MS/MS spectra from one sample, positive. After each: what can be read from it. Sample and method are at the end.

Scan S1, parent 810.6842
1. 184.0741(28)
2. 264.2680(119) [C18H34N+]
3. 537.4786(48)
4. 539.4876(28)
5. 551.4971(51)
6. 565.5103(19)
7. 618.6216(31) [C41H80NO2+]
8. 627.5241(16) [C37H71O7+]
9. 630.6141(178) [C46H78+•]
10. 648.6277(48) [C42H82NO3+]
11. 792.6711(153) [C48H90NO7+]
12. 792.7954(17)
13. 793.5282(32)
14. 810.6789(1000) [C48H92NO8+ (precursor)]
Interpretation: Level 3: HexCer 18:1;O2/24:1 | C48H91NO8 | [M+H]+. Double-bond positions are not determined. It comes off at 10.2 min.

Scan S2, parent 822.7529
1. 523.4709(483) [C33H63O4+]
2. 549.4860(1000)
3. 551.5021(636) [C35H67O4+]
4. 577.5172(544)
5. 805.7280(43) [C51H97O6+]
6. 822.7524(642) [C51H100NO6+ (precursor)]
Interpretation: triacylglycerol; TG 48:1; C51H96O6; [M+NH4]+. Only the total of carbons and double bonds is known. It comes off at 10.3 min.

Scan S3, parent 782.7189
1. 184.0737(29)
2. 264.2691(37) [C18H34N+]
3. 509.4537(455)
4. 523.4722(377) [C33H63O4+]
5. 537.4860(447)
6. 551.4973(49)
7. 602.5840(55)
8. 604.6017(20) [C40H78NO2+]
9. 782.7170(1000) [C48H96NO6+ (precursor)]
Interpretation: Level 3: TG 45:0 | C48H92O6 | [M+NH4]+. It comes off at 10.2 min.

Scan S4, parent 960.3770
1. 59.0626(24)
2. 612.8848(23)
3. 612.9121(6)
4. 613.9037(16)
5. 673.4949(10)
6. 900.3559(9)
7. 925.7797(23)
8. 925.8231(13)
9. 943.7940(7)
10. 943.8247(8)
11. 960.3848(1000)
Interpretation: Unknown. It comes off at 10.5 min.

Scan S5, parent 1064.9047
1. 602.5857(128) [C40H76NO2+]
2. 620.5973(125) [C40H78NO3+]
3. 1046.8951(1000) [C64H120NO9+]
4. 1064.9023(483) [C64H122NO10+ (precursor)]
Interpretation: Likely formula C64H121NO10 ([M+H]+, ion C64H122NO10+). Class: Sphingolipids. It comes off at 9.7 min.
Structure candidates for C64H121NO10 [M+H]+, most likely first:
  CCCCCCC=CCCCCCCCCCC(=O)OC1C(OCC(NC(=O)C(O)CCCCCCCCCCCCCCCCCCCC)C(O)C=CCCCCCCCCCCCCC)OC(CO)C(O)C1O 0.29
  other 0.71

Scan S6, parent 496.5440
1. 300.3264(1000) [C19H42NO+]
2. 328.3580(48) [C21H46NO+]
3. 338.3786(133) [C23H48N+]
4. 408.4560(60) [C28H58N+]
5. 496.5446(575) [C33H70NO+ (precursor)]
Interpretation: Composition C33H70NO+; not identified further. It comes off at 10.4 min.

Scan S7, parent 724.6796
1. 339.2893(411) [C21H39O3+]
2. 425.3998(517) [C27H53O3+]
3. 689.6440(1000) [C45H85O4+]
4. 707.6537(72) [C45H87O5+]
5. 724.6833(529) [C45H90NO5+ (precursor)]
Interpretation: Likely formula C45H86O5 ([M+NH4]+, ion C45H90NO5+). Class: Glycerolipids. It comes off at 9.7 min.

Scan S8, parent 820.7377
1. 237.2216(49) [C16H29O+]
2. 521.4551(502) [C33H61O4+]
3. 523.4721(149) [C33H63O4+]
4. 547.4703(692)
5. 549.4858(1000)
6. 575.5016(525) [C37H67O4+]
7. 577.5179(172) [C37H69O4+]
8. 603.5350(65) [C39H71O4+]
9. 803.7119(124) [C51H95O6+]
10. 820.7361(550) [C51H98NO6+ (precursor)]
Interpretation: triacylglycerol; TG 48:2; C51H94O6; [M+NH4]+. Only the total of carbons and double bonds is known. It comes off at 10.1 min.

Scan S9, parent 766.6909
1. 467.4090(133) [C29H55O4+]
2. 493.4248(485) [C31H57O4+]
3. 495.4402(471) [C31H59O4+]
4. 521.4557(770) [C33H61O4+]
5. 523.4715(162) [C33H63O4+]
6. 549.4870(330) [C35H65O4+]
7. 577.5180(118) [C37H69O4+]
8. 766.6910(1000) [C47H92NO6+ (precursor)]
Interpretation: Level 3: TG 44:1 | C47H88O6 | [M+NH4]+. Sum composition; the individual chains are not resolved. It comes off at 9.8 min.

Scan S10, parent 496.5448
1. 282.3157(104) [C19H40N+]
2. 283.3236(15)
3. 284.3308(65) [C19H42N+]
4. 300.3260(145) [C19H42NO+]
5. 408.4204(12)
6. 452.5172(9)
7. 479.4906(8)
8. 494.9643(13)
9. 496.5437(1000) [C33H70NO+ (precursor)]
Interpretation: Likely formula C33H70NO ([M]+, ion C33H70NO+). It comes off at 10.1 min.
Structure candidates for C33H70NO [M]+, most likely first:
  CCCCCCCCCCCCCCCC[N+](C)(CCO)CCCCCCCCCCCCCC (in silico) 0.15
  3-hydroxybutyl-methyl-di(tetradecyl)azanium, CCCCCCCCCCCCCC[N+](C)(CCCCCCCCCCCCCC)CCC(C)O 0.05
  CCCCCCCCCCCCCCCC[N+](C)(CCCCCCCCCCCCCC)C(C)O (in silico) 0.04
  other 0.76

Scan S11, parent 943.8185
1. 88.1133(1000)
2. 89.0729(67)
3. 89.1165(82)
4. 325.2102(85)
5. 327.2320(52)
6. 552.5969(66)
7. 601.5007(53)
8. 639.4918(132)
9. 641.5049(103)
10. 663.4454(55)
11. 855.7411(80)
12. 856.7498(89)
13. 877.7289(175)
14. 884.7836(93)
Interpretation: Not annotated. It comes off at 10.2 min.

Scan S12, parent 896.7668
1. 261.2217(31) [C18H29O+]
2. 263.2387(28) [C18H31O+]
3. 573.4889(57) [C37H65O4+]
4. 597.4878(344) [C39H65O4+]
5. 599.5025(698) [C39H67O4+]
6. 601.5181(359) [C39H69O4+]
7. 625.5184(77) [C41H69O4+]
8. 861.7325(61) [C57H97O5+]
9. 879.7433(514) [C57H99O6+]
10. 896.7682(1000) [C57H102NO6+ (precursor)]
Interpretation: Level 3: TG 54:6 | C57H98O6 | [M+NH4]+. Sum composition; the individual chains are not resolved. It comes off at 10.0 min.

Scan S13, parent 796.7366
1. 523.4707(1000) [C33H63O4+]
2. 551.5022(642) [C35H67O4+]
3. 796.7362(641) [C49H98NO6+ (precursor)]
Interpretation: Lipid: TG 46:0 (C49H94O6, [M+NH4]+). Only the total of carbons and double bonds is known. It comes off at 10.3 min.

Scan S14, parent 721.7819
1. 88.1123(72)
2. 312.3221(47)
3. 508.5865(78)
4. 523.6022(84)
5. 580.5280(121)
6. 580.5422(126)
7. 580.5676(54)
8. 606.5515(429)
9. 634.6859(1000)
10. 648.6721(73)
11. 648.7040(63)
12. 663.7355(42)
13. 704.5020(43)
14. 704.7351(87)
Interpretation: Unassigned. It comes off at 10.1 min.

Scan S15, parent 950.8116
1. 313.2569(10)
2. 339.2923(12)
3. 536.6120(32) [C37H78N+]
4. 575.5062(14) [C37H67O4+]
5. 577.5131(15)
6. 601.5164(58)
7. 603.5351(98) [C39H71O4+]
8. 627.5353(10) [C41H71O4+]
9. 629.5481(35)
10. 651.5341(166) [C43H71O4+]
11. 653.5468(46)
12. 677.5421(12)
13. 933.7890(132) [C61H105O6+]
14. 950.8167(1000) [C61H108NO6+ (precursor)]
Interpretation: [M+NH4]+ of TG 58:7, C61H104O6 (rule-based lipid annotation). Only the total of carbons and double bonds is known. It comes off at 10.4 min.

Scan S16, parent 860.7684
1. 536.6189(30)
2. 561.4866(160) [C36H65O4+]
3. 563.5045(145) [C36H67O4+]
4. 573.4878(37) [C37H65O4+]
5. 575.5011(171)
6. 577.5176(28) [C37H69O4+]
7. 587.5067(105) [C38H67O4+]
8. 589.5219(124) [C38H69O4+]
9. 601.5199(68) [C39H69O4+]
10. 603.5372(40) [C39H71O4+]
11. 675.6288(56) [C44H83O4+]
12. 843.7552(20)
13. 853.7234(23)
14. 860.7714(1000) [C54H102NO6+ (precursor)]
Interpretation: [M+NH4]+ of TG 51:3, C54H98O6 (rule-based lipid annotation). Sum composition; the individual chains are not resolved. It comes off at 10.3 min.

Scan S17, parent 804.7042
1. 413.2662(63)
2. 414.2670(53)
3. 505.4162(29) [C31H55NO4+•]
4. 507.4409(58) [C32H59O4+]
5. 519.4402(38) [C33H59O4+]
6. 531.4416(29) [C34H59O4+]
7. 533.4539(141)
8. 547.4702(106)
9. 549.4861(64) [C35H65O4+]
10. 561.4846(63)
11. 575.5043(36) [C37H67O4+]
12. 689.6386(135)
13. 787.6706(31)
14. 804.7001(1000) [C50H94NO6+ (precursor)]
Interpretation: Precursor ion composition C50H94NO6+; no structure assigned. It comes off at 9.8 min.

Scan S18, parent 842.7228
1. 521.4532(67)
2. 543.4398(33) [C35H59O4+]
3. 545.4548(104) [C35H61O4+]
4. 547.4700(148)
5. 569.4561(23) [C37H61O4+]
6. 571.4711(176) [C37H63O4+]
7. 573.4861(83) [C37H65O4+]
8. 575.5024(39) [C37H67O4+]
9. 597.4827(68)
10. 599.5035(48) [C39H67O4+]
11. 601.5179(39) [C39H69O4+]
12. 807.6845(20) [C53H91O5+]
13. 825.6931(122)
14. 842.7212(1000) [C53H96NO6+ (precursor)]
Interpretation: [M+NH4]+ of TG 50:5, C53H92O6 (rule-based lipid annotation). Only the total of carbons and double bonds is known. It comes off at 9.8 min.

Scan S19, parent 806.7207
1. 507.4401(53) [C32H59O4+]
2. 508.5783(17)
3. 509.4555(57) [C32H61O4+]
4. 521.4526(73)
5. 533.4538(94)
6. 535.4701(272)
7. 547.4687(141)
8. 549.4854(94)
9. 551.5011(44)
10. 561.4898(112) [C36H65O4+]
11. 563.5011(48)
12. 575.5008(22)
13. 789.6952(16) [C50H93O6+]
14. 806.7216(1000) [C50H96NO6+ (precursor)]
Interpretation: triacylglycerol; TG 47:2; C50H92O6; [M+NH4]+. It comes off at 10.0 min.

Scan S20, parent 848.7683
1. 237.2213(42) [C16H29O+]
2. 265.2524(61) [C18H33O+]
3. 547.4722(47) [C35H63O4+]
4. 549.4855(950)
5. 551.5048(268) [C35H67O4+]
6. 575.5011(981)
7. 577.5156(1000)
8. 603.5336(400) [C39H71O4+]
9. 831.7435(190) [C53H99O6+]
10. 846.0594(56)
11. 848.7676(628) [C53H102NO6+ (precursor)]
Interpretation: triacylglycerol; TG 50:2; C53H98O6; [M+NH4]+. Only the total of carbons and double bonds is known. It comes off at 10.3 min.

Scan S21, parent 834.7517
1. 535.4715(107) [C34H63O4+]
2. 537.4877(108) [C34H65O4+]
3. 547.4744(30) [C35H63O4+]
4. 549.4843(139)
5. 551.4984(22)
6. 561.4869(225) [C36H65O4+]
7. 563.5029(215) [C36H67O4+]
8. 575.5039(175) [C37H67O4+]
9. 577.5172(71)
10. 589.5198(31) [C38H69O4+]
11. 817.7218(14)
12. 834.7533(1000) [C52H100NO6+ (precursor)]
Interpretation: Level 3: TG 49:2 | C52H96O6 | [M+NH4]+. Only the total of carbons and double bonds is known. It comes off at 10.3 min.

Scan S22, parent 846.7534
1. 237.2213(51) [C16H29O+]
2. 263.2371(70) [C18H31O+]
3. 311.2585(42) [C19H35O3+]
4. 547.4695(636)
5. 549.4854(600)
6. 573.4851(641)
7. 575.5008(1000)
8. 601.5170(375)
9. 603.5336(133) [C39H71O4+]
10. 811.7188(55) [C53H95O5+]
11. 829.7267(357) [C53H97O6+]
12. 844.0501(58)
13. 846.7524(661) [C53H100NO6+ (precursor)]
Interpretation: Lipid: TG 50:3 (C53H96O6, [M+NH4]+). It comes off at 10.1 min.

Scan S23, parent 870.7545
1. 263.2361(48)
2. 571.4705(199) [C37H63O4+]
3. 573.4844(893)
4. 575.5008(200)
5. 599.5002(792)
6. 835.7153(70) [C55H95O5+]
7. 853.7245(565)
8. 870.7497(1000) [C55H100NO6+ (precursor)]
Interpretation: Level 3: TG 52:5 | C55H96O6 | [M+NH4]+. It comes off at 10.0 min.

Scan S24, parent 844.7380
1. 237.2214(44) [C16H29O+]
2. 263.2376(56) [C18H31O+]
3. 311.2586(50) [C19H35O3+]
4. 545.4572(236) [C35H61O4+]
5. 547.4709(773) [C35H63O4+]
6. 573.4866(1000) [C37H65O4+]
7. 575.5012(62)
8. 599.5037(128) [C39H67O4+]
9. 601.5189(215) [C39H69O4+]
10. 809.7021(61) [C53H93O5+]
11. 827.7121(395) [C53H95O6+]
12. 844.7377(786) [C53H98NO6+ (precursor)]
Interpretation: Lipid: TG 50:4 (C53H94O6, [M+NH4]+). It comes off at 9.9 min.

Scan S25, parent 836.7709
1. 537.4890(141) [C34H65O4+]
2. 549.4844(76)
3. 551.5011(108)
4. 563.5026(380) [C36H67O4+]
5. 565.5170(92)
6. 577.5194(159) [C37H69O4+]
7. 591.5357(33) [C38H71O4+]
8. 836.7679(1000) [C52H102NO6+ (precursor)]
Interpretation: Level 3: TG 49:1 | C52H98O6 | [M+NH4]+. It comes off at 10.5 min.

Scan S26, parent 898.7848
1. 263.2373(72) [C18H31O+]
2. 337.2749(46) [C21H37O3+]
3. 339.2893(54) [C21H39O3+]
4. 573.4863(37) [C37H65O4+]
5. 575.5024(48) [C37H67O4+]
6. 599.5012(780)
7. 601.5165(896)
8. 603.5298(205)
9. 627.5342(75) [C41H71O4+]
10. 863.7482(100) [C57H99O5+]
11. 881.7565(769)
12. 895.9153(49)
13. 898.7830(1000) [C57H104NO6+ (precursor)]
Interpretation: Level 3: TG 54:5 | C57H100O6 | [M+NH4]+. Only the total of carbons and double bonds is known. It comes off at 10.2 min.

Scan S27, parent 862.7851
1. 549.4874(47) [C35H65O4+]
2. 561.4891(20) [C36H65O4+]
3. 563.5037(404) [C36H67O4+]
4. 565.5195(103) [C36H69O4+]
5. 575.5037(162) [C37H67O4+]
6. 577.5198(235) [C37H69O4+]
7. 589.5201(358) [C38H69O4+]
8. 591.5343(113) [C38H71O4+]
9. 603.5339(108) [C39H71O4+]
10. 845.7606(23) [C54H101O6+]
11. 862.7864(1000) [C54H104NO6+ (precursor)]
Interpretation: Level 3: TG 51:2 | C54H100O6 | [M+NH4]+. It comes off at 10.5 min.

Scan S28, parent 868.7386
1. 287.2377(21) [C20H31O+]
2. 311.2579(29) [C19H35O3+]
3. 547.4700(277)
4. 569.4536(22)
5. 571.4706(102) [C37H63O4+]
6. 573.4856(155)
7. 575.4982(17)
8. 595.4663(32)
9. 597.4857(214)
10. 599.5017(25) [C39H67O4+]
11. 601.5189(14) [C39H69O4+]
12. 833.7002(19) [C55H93O5+]
13. 851.7086(146)
14. 868.7349(1000) [C55H98NO6+ (precursor)]
Interpretation: [M+NH4]+ of TG 52:6, C55H94O6 (rule-based lipid annotation). Only the total of carbons and double bonds is known. It comes off at 9.8 min.

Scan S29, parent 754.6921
1. 409.3887(50)
2. 467.4048(20)
3. 481.4207(206)
4. 495.4412(201) [C31H59O4+]
5. 509.4588(342) [C32H61O4+]
6. 523.4702(101)
7. 537.4775(30)
8. 537.5004(44)
9. 551.4879(21)
10. 565.5240(23)
11. 754.6877(1000) [C46H92NO6+ (precursor)]
Interpretation: Lipid: TG 43:0 (C46H88O6, [M+NH4]+). It comes off at 9.9 min.

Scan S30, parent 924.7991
1. 269.2267(17) [C20H29+]
2. 287.2364(27) [C20H31O+]
3. 339.2896(41) [C21H39O3+]
4. 575.5035(48) [C37H67O4+]
5. 577.5182(66) [C37H69O4+]
6. 601.5182(90) [C39H69O4+]
7. 603.5344(355) [C39H71O4+]
8. 625.5195(248) [C41H69O4+]
9. 627.5325(55)
10. 651.5347(80) [C43H71O4+]
11. 653.5491(17) [C43H73O4+]
12. 889.7659(17) [C59H101O5+]
13. 907.7759(185) [C59H103O6+]
14. 924.7997(1000) [C59H106NO6+ (precursor)]
Interpretation: [M+NH4]+ of TG 56:6, C59H102O6 (rule-based lipid annotation). Only the total of carbons and double bonds is known. It comes off at 10.3 min.

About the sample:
Species: Mus musculus
Run details: material: dorsal root ganglia; strain: C57BL/6; time: 24 weeks of age; treatment: high-fat diet plus streptozotocin, diet reversed to control
Project: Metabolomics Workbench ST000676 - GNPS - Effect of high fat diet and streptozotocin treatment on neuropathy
